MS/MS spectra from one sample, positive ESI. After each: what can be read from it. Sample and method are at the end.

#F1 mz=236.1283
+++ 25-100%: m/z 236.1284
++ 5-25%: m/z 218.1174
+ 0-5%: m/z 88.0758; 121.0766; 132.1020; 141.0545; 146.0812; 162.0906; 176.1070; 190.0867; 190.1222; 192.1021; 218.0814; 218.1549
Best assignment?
The ion is C13H18NO3+. Retention time: 82 s.
Peak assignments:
  88.0758 C4H10NO+
  132.1020 C6H14NO2+
  141.0545 C7H9O3+ (C6H9N lost)
  146.0812 C6H12NO3+ (C7H6 lost)
  162.0906 C10H12NO+ (C3H6O2 lost)
  176.1070 C11H14NO+ (C2H4O2 lost)
  190.0867 C11H12NO2+ (C2H6O lost)
  190.1222 C12H16NO+ (CH2O2 lost)
  192.1021 C11H14NO2+ (C2H4O lost)
  218.1174 C13H16NO2+ (H2O lost)
  236.1284 C13H18NO3+ (precursor)

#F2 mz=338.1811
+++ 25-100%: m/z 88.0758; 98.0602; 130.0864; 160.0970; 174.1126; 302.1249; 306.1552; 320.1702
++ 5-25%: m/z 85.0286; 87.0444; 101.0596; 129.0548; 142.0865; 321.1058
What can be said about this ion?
The ion is C14H28NO8+. Retention time: 56 s.
Peak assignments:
  85.0286 C4H5O2+
  87.0444 C4H7O2+
  88.0758 C4H10NO+
  98.0602 C5H8NO+
  101.0596 C5H9O2+
  129.0548 C6H9O3+
  130.0864 C6H12NO2+
  142.0865 C7H12NO2+
  160.0970 C7H14NO3+
  174.1126 C8H16NO3+
  306.1552 C13H24NO7+ (CH4O lost)
  320.1702 C14H26NO7+ (H2O lost)

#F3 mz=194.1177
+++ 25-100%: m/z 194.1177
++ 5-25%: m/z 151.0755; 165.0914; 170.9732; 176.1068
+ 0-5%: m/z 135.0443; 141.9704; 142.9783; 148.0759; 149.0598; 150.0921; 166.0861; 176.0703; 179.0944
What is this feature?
The ion is C11H16NO2+. Retention time: 72 s.
Peak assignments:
  135.0443 C8H7O2+ (C3H9N lost)
  148.0759 C9H10NO+ (C2H6O lost)
  149.0598 C9H9O2+ (C2H7N lost)
  150.0921 C9H12NO+ (C2H4O lost)
  151.0755 C9H11O2+ (C2H5N lost)
  165.0914 C10H13O2+ (CH3N lost)
  166.0861 C9H12NO2+ (C2H4 lost)
  176.1068 C11H14NO+ (H2O lost)
  179.0944 C10H13NO2+•
  194.1177 C11H16NO2+ (precursor)

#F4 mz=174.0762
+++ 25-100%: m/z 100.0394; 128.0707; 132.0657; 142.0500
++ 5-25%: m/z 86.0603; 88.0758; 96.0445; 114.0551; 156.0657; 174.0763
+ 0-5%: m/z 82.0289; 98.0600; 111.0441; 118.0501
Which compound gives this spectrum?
C7H12NO4+; most likely C7H11NO4 as [M+H]+. No structure assigned. Retention time: 71 s.
Peak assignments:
  86.0603 C4H8NO+ (C3H4O3 lost)
  88.0758 C4H10NO+ (C3H2O3 lost)
  96.0445 C5H6NO+ (C2H6O3 lost)
  100.0394 C4H6NO2+ (C3H6O2 lost)
  114.0551 C5H8NO2+ (C2H4O2 lost)
  128.0707 C6H10NO2+ (CH2O2 lost)
  132.0657 C5H10NO3+ (C2H2O lost)
  142.0500 C6H8NO3+ (CH4O lost)
  156.0657 C7H10NO3+ (H2O lost)
  174.0763 C7H12NO4+ (precursor)

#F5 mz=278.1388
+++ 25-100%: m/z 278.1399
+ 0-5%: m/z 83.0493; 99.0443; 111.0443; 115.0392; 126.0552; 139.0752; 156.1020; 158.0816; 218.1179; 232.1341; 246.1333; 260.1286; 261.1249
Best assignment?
The ion is C15H20NO4+. Retention time: 61 s.
Peak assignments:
  83.0493 C5H7O+
  99.0443 C5H7O2+
  111.0443 C6H7O2+
  115.0392 C5H7O3+
  126.0552 C6H8NO2+
  139.0752 C8H11O2+
  156.1020 C8H14NO2+
  158.0816 C7H12NO3+
  218.1179 C13H16NO2+ (C2H4O2 lost)
  232.1341 C14H18NO2+ (CH2O2 lost)
  260.1286 C15H18NO3+ (H2O lost)
  278.1399 C15H20NO4+ (precursor)

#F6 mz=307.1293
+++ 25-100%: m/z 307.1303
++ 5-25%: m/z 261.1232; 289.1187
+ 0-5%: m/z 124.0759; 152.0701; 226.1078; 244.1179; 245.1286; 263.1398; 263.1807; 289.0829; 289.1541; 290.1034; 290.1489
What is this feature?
The ion is C15H19N2O5+. Retention time: 91 s.
Peak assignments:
  124.0759 C7H10NO+
  152.0701 C8H10NO2+
  226.1078 C11H16NO4+ (C4H3NO lost)
  245.1286 C14H17N2O2+ (CH2O3 lost)
  261.1232 C14H17N2O3+ (CH2O2 lost)
  263.1398 C14H19N2O3+ (CO2 lost)
  289.1187 C15H17N2O4+ (H2O lost)
  290.1034 C15H16NO5+ (NH3 lost)
  307.1303 C15H19N2O5+ (precursor)

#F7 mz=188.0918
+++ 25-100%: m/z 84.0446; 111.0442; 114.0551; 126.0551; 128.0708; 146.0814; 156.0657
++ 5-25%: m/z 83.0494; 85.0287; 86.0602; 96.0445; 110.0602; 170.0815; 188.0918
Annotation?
The ion is C8H14NO4+. Class: Organooxygen compounds. May be an in-source fragment. Retention time: 67 s.
Peak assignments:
  83.0494 C5H7O+
  84.0446 C4H6NO+
  85.0287 C4H5O2+
  86.0602 C4H8NO+
  96.0445 C5H6NO+ (C3H8O3 lost)
  110.0602 C6H8NO+ (C2H6O3 lost)
  111.0442 C6H7O2+ (C2H7NO2 lost)
  114.0551 C5H8NO2+ (C3H6O2 lost)
  126.0551 C6H8NO2+ (C2H6O2 lost)
  128.0708 C6H10NO2+ (C2H4O2 lost)
  146.0814 C6H12NO3+ (C2H2O lost)
  156.0657 C7H10NO3+ (CH4O lost)
  170.0815 C8H12NO3+ (H2O lost)
  188.0918 C8H14NO4+ (precursor)

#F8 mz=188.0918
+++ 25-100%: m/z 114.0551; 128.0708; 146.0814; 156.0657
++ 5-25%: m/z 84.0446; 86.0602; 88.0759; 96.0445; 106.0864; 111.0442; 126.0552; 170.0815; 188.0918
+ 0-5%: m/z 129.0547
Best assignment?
The ion is C8H14NO4+. Class: Organooxygen compounds. Retention time: 86 s.
Peak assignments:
  84.0446 C4H6NO+
  86.0602 C4H8NO+
  88.0759 C4H10NO+
  96.0445 C5H6NO+ (C3H8O3 lost)
  106.0864 C4H12NO2+ (C4H2O2 lost)
  111.0442 C6H7O2+ (C2H7NO2 lost)
  114.0551 C5H8NO2+ (C3H6O2 lost)
  126.0552 C6H8NO2+ (C2H6O2 lost)
  128.0708 C6H10NO2+ (C2H4O2 lost)
  129.0547 C6H9O3+ (C2H5NO lost)
  146.0814 C6H12NO3+ (C2H2O lost)
  156.0657 C7H10NO3+ (CH4O lost)
  170.0815 C8H12NO3+ (H2O lost)
  188.0918 C8H14NO4+ (precursor)

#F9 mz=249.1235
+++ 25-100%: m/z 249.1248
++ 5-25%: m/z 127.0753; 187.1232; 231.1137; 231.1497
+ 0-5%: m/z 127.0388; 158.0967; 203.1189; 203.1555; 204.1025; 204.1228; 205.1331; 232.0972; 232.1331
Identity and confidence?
The ion is C13H17N2O3+. Retention time: 63 s.
Peak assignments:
  127.0388 C6H7O3+
  127.0753 C7H11O2+
  158.0967 C11H12N+ (C2H5NO3 lost)
  187.1232 C12H15N2+ (CH2O3 lost)
  203.1189 C12H15N2O+ (CH2O2 lost)
  204.1025 C12H14NO2+ (CH3NO lost)
  205.1331 C12H17N2O+ (CO2 lost)
  231.1137 C13H15N2O2+ (H2O lost)
  232.0972 C13H14NO3+ (NH3 lost)
  249.1248 C13H17N2O3+ (precursor)

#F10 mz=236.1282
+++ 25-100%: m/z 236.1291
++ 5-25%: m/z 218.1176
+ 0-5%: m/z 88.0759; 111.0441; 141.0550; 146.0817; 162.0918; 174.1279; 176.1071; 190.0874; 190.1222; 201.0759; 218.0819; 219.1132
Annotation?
The ion is C13H18NO3+. Retention time: 75 s.
Peak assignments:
  88.0759 C4H10NO+
  111.0441 C6H7O2+
  141.0550 C7H9O3+ (C6H9N lost)
  146.0817 C6H12NO3+ (C7H6 lost)
  162.0918 C10H12NO+ (C3H6O2 lost)
  174.1279 C12H16N+ (CH2O3 lost)
  176.1071 C11H14NO+ (C2H4O2 lost)
  190.0874 C11H12NO2+ (C2H6O lost)
  190.1222 C12H16NO+ (CH2O2 lost)
  218.1176 C13H16NO2+ (H2O lost)
  236.1291 C13H18NO3+ (precursor)

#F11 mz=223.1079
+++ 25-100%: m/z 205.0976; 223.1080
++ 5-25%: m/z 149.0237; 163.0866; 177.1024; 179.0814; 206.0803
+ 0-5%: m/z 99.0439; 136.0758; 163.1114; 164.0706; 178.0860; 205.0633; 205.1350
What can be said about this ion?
The ion is C11H15N2O3+. Retention time: 78 s.
Peak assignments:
  99.0439 C5H7O2+
  136.0758 C8H10NO+ (C3H5NO2 lost)
  149.0237 C8H5O3+ (C3H10N2 lost)
  163.0866 C9H11N2O+ (C2H4O2 lost)
  164.0706 C9H10NO2+ (C2H5NO lost)
  177.1024 C10H13N2O+ (CH2O2 lost)
  178.0860 C10H12NO2+ (CH3NO lost)
  179.0814 C9H11N2O2+ (C2H4O lost)
  205.0976 C11H13N2O2+ (H2O lost)
  223.1080 C11H15N2O3+ (precursor)

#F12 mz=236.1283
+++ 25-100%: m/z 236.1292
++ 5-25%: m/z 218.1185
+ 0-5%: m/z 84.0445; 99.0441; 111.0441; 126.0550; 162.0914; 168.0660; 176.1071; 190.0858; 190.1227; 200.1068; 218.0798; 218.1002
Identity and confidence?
The ion is C13H18NO3+. Retention time: 62 s.
Peak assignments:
  84.0445 C4H6NO+
  99.0441 C5H7O2+
  111.0441 C6H7O2+
  126.0550 C6H8NO2+
  162.0914 C10H12NO+ (C3H6O2 lost)
  168.0660 C8H10NO3+ (C5H8 lost)
  176.1071 C11H14NO+ (C2H4O2 lost)
  190.0858 C11H12NO2+ (C2H6O lost)
  190.1227 C12H16NO+ (CH2O2 lost)
  200.1068 C13H14NO+ (2 H2O lost)
  218.1185 C13H16NO2+ (H2O lost)
  236.1292 C13H18NO3+ (precursor)

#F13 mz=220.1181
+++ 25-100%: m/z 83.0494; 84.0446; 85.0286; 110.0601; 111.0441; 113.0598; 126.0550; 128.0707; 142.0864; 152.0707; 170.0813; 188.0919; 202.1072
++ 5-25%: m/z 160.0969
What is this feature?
C9H18NO5+; most likely C9H17NO5 as [M+H]+. No structure assigned. Class: Organooxygen compounds. Retention time: 59 s.
Peak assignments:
  83.0494 C5H7O+
  84.0446 C4H6NO+
  85.0286 C4H5O2+
  110.0601 C6H8NO+
  111.0441 C6H7O2+
  113.0598 C6H9O2+
  126.0550 C6H8NO2+ (C3H10O3 lost)
  128.0707 C6H10NO2+ (C3H8O3 lost)
  142.0864 C7H12NO2+ (C2H6O3 lost)
  152.0707 C8H10NO2+ (CH8O3 lost)
  160.0969 C7H14NO3+ (C2H4O2 lost)
  170.0813 C8H12NO3+ (CH6O2 lost)
  188.0919 C8H14NO4+ (CH4O lost)
  202.1072 C9H16NO4+ (H2O lost)

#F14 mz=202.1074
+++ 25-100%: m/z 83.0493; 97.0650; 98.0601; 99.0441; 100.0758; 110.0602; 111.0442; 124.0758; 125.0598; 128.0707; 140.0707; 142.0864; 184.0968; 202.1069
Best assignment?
The ion is C9H16NO4+. Retention time: 53 s.
Peak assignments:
  83.0493 C5H7O+
  97.0650 C6H9O+
  98.0601 C5H8NO+
  99.0441 C5H7O2+
  100.0758 C5H10NO+
  110.0602 C6H8NO+ (C3H8O3 lost)
  111.0442 C6H7O2+ (C3H9NO2 lost)
  124.0758 C7H10NO+ (C2H6O3 lost)
  125.0598 C7H9O2+ (C2H7NO2 lost)
  128.0707 C6H10NO2+ (C3H6O2 lost)
  140.0707 C7H10NO2+ (C2H6O2 lost)
  142.0864 C7H12NO2+ (C2H4O2 lost)
  184.0968 C9H14NO3+ (H2O lost)
  202.1069 C9H16NO4+ (precursor)

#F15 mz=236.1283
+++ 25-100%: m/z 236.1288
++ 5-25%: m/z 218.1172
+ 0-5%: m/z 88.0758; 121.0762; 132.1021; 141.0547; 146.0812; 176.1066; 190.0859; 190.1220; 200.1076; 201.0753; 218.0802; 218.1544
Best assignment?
The ion is C13H18NO3+. Retention time: 88 s.
Peak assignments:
  88.0758 C4H10NO+
  132.1021 C6H14NO2+
  141.0547 C7H9O3+ (C6H9N lost)
  146.0812 C6H12NO3+ (C7H6 lost)
  176.1066 C11H14NO+ (C2H4O2 lost)
  190.0859 C11H12NO2+ (C2H6O lost)
  190.1220 C12H16NO+ (CH2O2 lost)
  200.1076 C13H14NO+ (2 H2O lost)
  218.1172 C13H16NO2+ (H2O lost)
  236.1288 C13H18NO3+ (precursor)

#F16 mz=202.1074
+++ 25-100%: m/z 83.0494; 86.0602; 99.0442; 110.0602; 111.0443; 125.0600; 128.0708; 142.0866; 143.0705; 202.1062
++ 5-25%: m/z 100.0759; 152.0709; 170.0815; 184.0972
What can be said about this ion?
The ion is C9H16NO4+. Retention time: 73 s.
Peak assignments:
  83.0494 C5H7O+
  86.0602 C4H8NO+
  99.0442 C5H7O2+
  100.0759 C5H10NO+
  110.0602 C6H8NO+ (C3H8O3 lost)
  111.0443 C6H7O2+ (C3H9NO2 lost)
  125.0600 C7H9O2+ (C2H7NO2 lost)
  128.0708 C6H10NO2+ (C3H6O2 lost)
  142.0866 C7H12NO2+ (C2H4O2 lost)
  143.0705 C7H11O3+ (C2H5NO lost)
  152.0709 C8H10NO2+ (CH6O2 lost)
  170.0815 C8H12NO3+ (CH4O lost)
  184.0972 C9H14NO3+ (H2O lost)
  202.1062 C9H16NO4+ (precursor)

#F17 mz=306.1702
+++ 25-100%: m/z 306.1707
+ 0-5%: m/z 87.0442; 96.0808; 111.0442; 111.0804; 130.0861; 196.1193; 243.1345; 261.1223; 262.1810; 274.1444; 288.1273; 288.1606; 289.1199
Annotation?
The ion is C17H24NO4+. Retention time: 83 s.
Peak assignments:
  87.0442 C4H7O2+
  96.0808 C6H10N+
  111.0442 C6H7O2+
  111.0804 C7H11O+
  130.0861 C6H12NO2+
  262.1810 C16H24NO2+ (CO2 lost)
  274.1444 C16H20NO3+ (CH4O lost)
  288.1606 C17H22NO3+ (H2O lost)
  306.1707 C17H24NO4+ (precursor)

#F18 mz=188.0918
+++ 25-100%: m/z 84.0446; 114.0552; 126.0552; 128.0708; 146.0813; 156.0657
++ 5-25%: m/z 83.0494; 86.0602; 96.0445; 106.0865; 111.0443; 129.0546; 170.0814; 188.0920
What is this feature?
The ion is C8H14NO4+. Class: Organooxygen compounds. May be an in-source fragment. Retention time: 73 s.
Peak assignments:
  83.0494 C5H7O+
  84.0446 C4H6NO+
  86.0602 C4H8NO+
  96.0445 C5H6NO+ (C3H8O3 lost)
  106.0865 C4H12NO2+ (C4H2O2 lost)
  111.0443 C6H7O2+ (C2H7NO2 lost)
  114.0552 C5H8NO2+ (C3H6O2 lost)
  126.0552 C6H8NO2+ (C2H6O2 lost)
  128.0708 C6H10NO2+ (C2H4O2 lost)
  129.0546 C6H9O3+ (C2H5NO lost)
  146.0813 C6H12NO3+ (C2H2O lost)
  156.0657 C7H10NO3+ (CH4O lost)
  170.0814 C8H12NO3+ (H2O lost)
  188.0920 C8H14NO4+ (precursor)

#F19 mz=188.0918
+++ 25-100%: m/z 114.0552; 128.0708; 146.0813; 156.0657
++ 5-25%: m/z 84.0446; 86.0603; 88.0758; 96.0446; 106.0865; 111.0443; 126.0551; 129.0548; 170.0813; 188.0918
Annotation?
The ion is C8H14NO4+. Class: Organooxygen compounds. Retention time: 79 s.
Peak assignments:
  84.0446 C4H6NO+
  86.0603 C4H8NO+
  88.0758 C4H10NO+
  96.0446 C5H6NO+ (C3H8O3 lost)
  106.0865 C4H12NO2+ (C4H2O2 lost)
  111.0443 C6H7O2+ (C2H7NO2 lost)
  114.0552 C5H8NO2+ (C3H6O2 lost)
  126.0551 C6H8NO2+ (C2H6O2 lost)
  128.0708 C6H10NO2+ (C2H4O2 lost)
  129.0548 C6H9O3+ (C2H5NO lost)
  146.0813 C6H12NO3+ (C2H2O lost)
  156.0657 C7H10NO3+ (CH4O lost)
  170.0813 C8H12NO3+ (H2O lost)
  188.0918 C8H14NO4+ (precursor)

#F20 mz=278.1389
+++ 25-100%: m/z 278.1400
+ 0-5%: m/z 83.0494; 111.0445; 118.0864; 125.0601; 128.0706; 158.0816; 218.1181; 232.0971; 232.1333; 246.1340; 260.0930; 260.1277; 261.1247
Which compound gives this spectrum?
The ion is C15H20NO4+. Retention time: 86 s.
Peak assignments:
  83.0494 C5H7O+
  111.0445 C6H7O2+
  118.0864 C5H12NO2+
  125.0601 C7H9O2+
  128.0706 C6H10NO2+
  158.0816 C7H12NO3+
  218.1181 C13H16NO2+ (C2H4O2 lost)
  232.0971 C13H14NO3+ (C2H6O lost)
  232.1333 C14H18NO2+ (CH2O2 lost)
  260.1277 C15H18NO3+ (H2O lost)
  278.1400 C15H20NO4+ (precursor)

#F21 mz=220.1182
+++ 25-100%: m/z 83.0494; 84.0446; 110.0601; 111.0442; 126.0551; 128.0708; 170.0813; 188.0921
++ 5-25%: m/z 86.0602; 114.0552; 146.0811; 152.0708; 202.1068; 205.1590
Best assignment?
C9H18NO5+; most likely C9H17NO5 as [M+H]+. No structure assigned. Class: Organooxygen compounds. Retention time: 73 s.
Peak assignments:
  83.0494 C5H7O+
  84.0446 C4H6NO+
  86.0602 C4H8NO+
  110.0601 C6H8NO+
  111.0442 C6H7O2+
  114.0552 C5H8NO2+
  126.0551 C6H8NO2+ (C3H10O3 lost)
  128.0708 C6H10NO2+ (C3H8O3 lost)
  146.0811 C6H12NO3+ (C3H6O2 lost)
  152.0708 C8H10NO2+ (CH8O3 lost)
  170.0813 C8H12NO3+ (CH6O2 lost)
  188.0921 C8H14NO4+ (CH4O lost)
  202.1068 C9H16NO4+ (H2O lost)

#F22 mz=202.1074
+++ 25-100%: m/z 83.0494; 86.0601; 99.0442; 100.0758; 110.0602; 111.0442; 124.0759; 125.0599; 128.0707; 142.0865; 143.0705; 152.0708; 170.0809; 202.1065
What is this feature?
The ion is C9H16NO4+. Retention time: 61 s.
Peak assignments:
  83.0494 C5H7O+
  86.0601 C4H8NO+
  99.0442 C5H7O2+
  100.0758 C5H10NO+
  110.0602 C6H8NO+ (C3H8O3 lost)
  111.0442 C6H7O2+ (C3H9NO2 lost)
  124.0759 C7H10NO+ (C2H6O3 lost)
  125.0599 C7H9O2+ (C2H7NO2 lost)
  128.0707 C6H10NO2+ (C3H6O2 lost)
  142.0865 C7H12NO2+ (C2H4O2 lost)
  143.0705 C7H11O3+ (C2H5NO lost)
  152.0708 C8H10NO2+ (CH6O2 lost)
  170.0809 C8H12NO3+ (CH4O lost)
  202.1065 C9H16NO4+ (precursor)

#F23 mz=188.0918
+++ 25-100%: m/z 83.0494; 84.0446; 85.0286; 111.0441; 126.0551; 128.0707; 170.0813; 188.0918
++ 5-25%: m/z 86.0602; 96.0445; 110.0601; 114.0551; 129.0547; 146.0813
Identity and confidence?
The ion is C8H14NO4+. Class: Organooxygen compounds. Retention time: 54 s.
Peak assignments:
  83.0494 C5H7O+
  84.0446 C4H6NO+
  85.0286 C4H5O2+
  86.0602 C4H8NO+
  96.0445 C5H6NO+ (C3H8O3 lost)
  110.0601 C6H8NO+ (C2H6O3 lost)
  111.0441 C6H7O2+ (C2H7NO2 lost)
  114.0551 C5H8NO2+ (C3H6O2 lost)
  126.0551 C6H8NO2+ (C2H6O2 lost)
  128.0707 C6H10NO2+ (C2H4O2 lost)
  129.0547 C6H9O3+ (C2H5NO lost)
  146.0813 C6H12NO3+ (C2H2O lost)
  170.0813 C8H12NO3+ (H2O lost)
  188.0918 C8H14NO4+ (precursor)

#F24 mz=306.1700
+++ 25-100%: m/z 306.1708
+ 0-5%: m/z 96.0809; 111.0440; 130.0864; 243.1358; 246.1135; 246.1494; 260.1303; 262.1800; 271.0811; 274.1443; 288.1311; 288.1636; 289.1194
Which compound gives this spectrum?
The ion is C17H24NO4+. Retention time: 89 s.
Peak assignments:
  96.0809 C6H10N+
  111.0440 C6H7O2+
  130.0864 C6H12NO2+
  246.1135 C14H16NO3+ (C3H8O lost)
  246.1494 C15H20NO2+ (C2H4O2 lost)
  262.1800 C16H24NO2+ (CO2 lost)
  274.1443 C16H20NO3+ (CH4O lost)
  306.1708 C17H24NO4+ (precursor)

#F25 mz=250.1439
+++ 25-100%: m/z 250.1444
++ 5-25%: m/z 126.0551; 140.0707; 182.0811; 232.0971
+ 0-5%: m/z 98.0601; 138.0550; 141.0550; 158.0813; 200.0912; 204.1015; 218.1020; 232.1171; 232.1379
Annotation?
The ion is C14H20NO3+. Retention time: 69 s.
Peak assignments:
  98.0601 C5H8NO+
  126.0551 C6H8NO2+
  138.0550 C7H8NO2+
  140.0707 C7H10NO2+
  141.0550 C7H9O3+
  158.0813 C7H12NO3+ (C7H8 lost)
  182.0811 C9H12NO3+ (C5H8 lost)
  204.1015 C12H14NO2+ (C2H6O lost)
  250.1444 C14H20NO3+ (precursor)

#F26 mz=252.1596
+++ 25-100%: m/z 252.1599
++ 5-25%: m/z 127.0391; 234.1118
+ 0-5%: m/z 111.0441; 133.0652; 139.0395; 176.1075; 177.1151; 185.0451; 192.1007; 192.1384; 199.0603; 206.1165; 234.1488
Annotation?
The ion is C14H22NO3+. Retention time: 59 s.
Peak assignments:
  111.0441 C6H7O2+
  127.0391 C6H7O3+
  133.0652 C9H9O+
  139.0395 C7H7O3+
  176.1075 C11H14NO+ (C3H8O2 lost)
  177.1151 C11H15NO+•
  192.1384 C12H18NO+ (C2H4O2 lost)
  234.1488 C14H20NO2+ (H2O lost)
  252.1599 C14H22NO3+ (precursor)

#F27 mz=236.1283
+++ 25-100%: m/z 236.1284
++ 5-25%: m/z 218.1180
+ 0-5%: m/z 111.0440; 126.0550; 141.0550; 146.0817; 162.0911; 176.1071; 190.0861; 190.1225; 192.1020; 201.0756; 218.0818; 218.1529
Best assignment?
The ion is C13H18NO3+. Retention time: 69 s.
Peak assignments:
  111.0440 C6H7O2+
  126.0550 C6H8NO2+
  141.0550 C7H9O3+ (C6H9N lost)
  146.0817 C6H12NO3+ (C7H6 lost)
  162.0911 C10H12NO+ (C3H6O2 lost)
  176.1071 C11H14NO+ (C2H4O2 lost)
  190.0861 C11H12NO2+ (C2H6O lost)
  190.1225 C12H16NO+ (CH2O2 lost)
  192.1020 C11H14NO2+ (C2H4O lost)
  218.1180 C13H16NO2+ (H2O lost)
  236.1284 C13H18NO3+ (precursor)

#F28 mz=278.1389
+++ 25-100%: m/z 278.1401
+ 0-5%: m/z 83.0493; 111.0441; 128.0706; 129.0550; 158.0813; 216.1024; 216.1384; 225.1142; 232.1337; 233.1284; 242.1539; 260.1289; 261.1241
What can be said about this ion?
The ion is C15H20NO4+. Retention time: 74 s.
Peak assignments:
  83.0493 C5H7O+
  111.0441 C6H7O2+
  128.0706 C6H10NO2+
  129.0550 C6H9O3+
  158.0813 C7H12NO3+
  216.1024 C13H14NO2+ (C2H6O2 lost)
  216.1384 C14H18NO+ (CH2O3 lost)
  225.1142 C15H15NO+•
  232.1337 C14H18NO2+ (CH2O2 lost)
  260.1289 C15H18NO3+ (H2O lost)
  278.1401 C15H20NO4+ (precursor)

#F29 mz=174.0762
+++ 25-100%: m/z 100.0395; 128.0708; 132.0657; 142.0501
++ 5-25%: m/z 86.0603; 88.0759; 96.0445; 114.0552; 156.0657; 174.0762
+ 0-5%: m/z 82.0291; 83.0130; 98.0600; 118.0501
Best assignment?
C7H12NO4+; most likely C7H11NO4 as [M+H]+. No structure assigned. Class: Carboxylic acids and derivatives. Retention time: 90 s.
Peak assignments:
  86.0603 C4H8NO+ (C3H4O3 lost)
  88.0759 C4H10NO+ (C3H2O3 lost)
  96.0445 C5H6NO+ (C2H6O3 lost)
  100.0395 C4H6NO2+ (C3H6O2 lost)
  114.0552 C5H8NO2+ (C2H4O2 lost)
  128.0708 C6H10NO2+ (CH2O2 lost)
  132.0657 C5H10NO3+ (C2H2O lost)
  142.0501 C6H8NO3+ (CH4O lost)
  156.0657 C7H10NO3+ (H2O lost)
  174.0762 C7H12NO4+ (precursor)

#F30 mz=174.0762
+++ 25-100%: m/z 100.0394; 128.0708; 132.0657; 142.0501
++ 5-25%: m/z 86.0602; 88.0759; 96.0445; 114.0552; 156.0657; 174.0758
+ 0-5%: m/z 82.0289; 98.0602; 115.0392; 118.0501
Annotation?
C7H12NO4+; most likely C7H11NO4 as [M+H]+. No structure assigned. Class: Carboxylic acids and derivatives. Retention time: 79 s.
Peak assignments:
  86.0602 C4H8NO+ (C3H4O3 lost)
  88.0759 C4H10NO+ (C3H2O3 lost)
  96.0445 C5H6NO+ (C2H6O3 lost)
  100.0394 C4H6NO2+ (C3H6O2 lost)
  114.0552 C5H8NO2+ (C2H4O2 lost)
  128.0708 C6H10NO2+ (CH2O2 lost)
  132.0657 C5H10NO3+ (C2H2O lost)
  142.0501 C6H8NO3+ (CH4O lost)
  156.0657 C7H10NO3+ (H2O lost)
  174.0758 C7H12NO4+ (precursor)

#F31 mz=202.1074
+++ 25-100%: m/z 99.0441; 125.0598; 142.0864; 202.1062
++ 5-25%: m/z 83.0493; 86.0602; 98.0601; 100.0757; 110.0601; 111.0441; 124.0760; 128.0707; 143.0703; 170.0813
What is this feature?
The ion is C9H16NO4+. Retention time: 81 s.
Peak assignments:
  83.0493 C5H7O+
  86.0602 C4H8NO+
  98.0601 C5H8NO+
  99.0441 C5H7O2+
  100.0757 C5H10NO+
  110.0601 C6H8NO+ (C3H8O3 lost)
  111.0441 C6H7O2+ (C3H9NO2 lost)
  124.0760 C7H10NO+ (C2H6O3 lost)
  125.0598 C7H9O2+ (C2H7NO2 lost)
  128.0707 C6H10NO2+ (C3H6O2 lost)
  142.0864 C7H12NO2+ (C2H4O2 lost)
  143.0703 C7H11O3+ (C2H5NO lost)
  170.0813 C8H12NO3+ (CH4O lost)
  202.1062 C9H16NO4+ (precursor)

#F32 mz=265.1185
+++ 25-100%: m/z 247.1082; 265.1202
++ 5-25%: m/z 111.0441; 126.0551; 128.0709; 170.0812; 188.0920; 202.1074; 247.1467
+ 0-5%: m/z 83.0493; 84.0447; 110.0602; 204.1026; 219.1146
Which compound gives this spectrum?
The ion is C13H17N2O4+. Retention time: 76 s.
Peak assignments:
  83.0493 C5H7O+
  84.0447 C4H6NO+
  110.0602 C6H8NO+
  111.0441 C6H7O2+
  126.0551 C6H8NO2+
  128.0709 C6H10NO2+
  170.0812 C8H12NO3+ (C5H5NO lost)
  188.0920 C8H14NO4+ (C5H3N lost)
  204.1026 C12H14NO2+ (CH3NO2 lost)
  247.1082 C13H15N2O3+ (H2O lost)
  265.1202 C13H17N2O4+ (precursor)

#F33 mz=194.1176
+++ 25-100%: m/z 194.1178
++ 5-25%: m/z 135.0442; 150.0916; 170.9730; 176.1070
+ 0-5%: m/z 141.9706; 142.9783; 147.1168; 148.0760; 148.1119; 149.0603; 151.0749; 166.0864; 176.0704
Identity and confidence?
The ion is C11H16NO2+. Retention time: 80 s.
Peak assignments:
  135.0442 C8H7O2+ (C3H9N lost)
  148.0760 C9H10NO+ (C2H6O lost)
  148.1119 C10H14N+ (CH2O2 lost)
  149.0603 C9H9O2+ (C2H7N lost)
  150.0916 C9H12NO+ (C2H4O lost)
  151.0749 C9H11O2+ (C2H5N lost)
  166.0864 C9H12NO2+ (C2H4 lost)
  176.1070 C11H14NO+ (H2O lost)
  194.1178 C11H16NO2+ (precursor)

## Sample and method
Source given for the study: Ocean Environmental Samples
MS platform: Q Exactive
Study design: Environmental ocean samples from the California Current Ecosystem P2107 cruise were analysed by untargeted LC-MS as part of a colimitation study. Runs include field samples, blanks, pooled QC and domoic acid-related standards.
Method: Q Exactive
Title: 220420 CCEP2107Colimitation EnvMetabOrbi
Keywords: Ocean
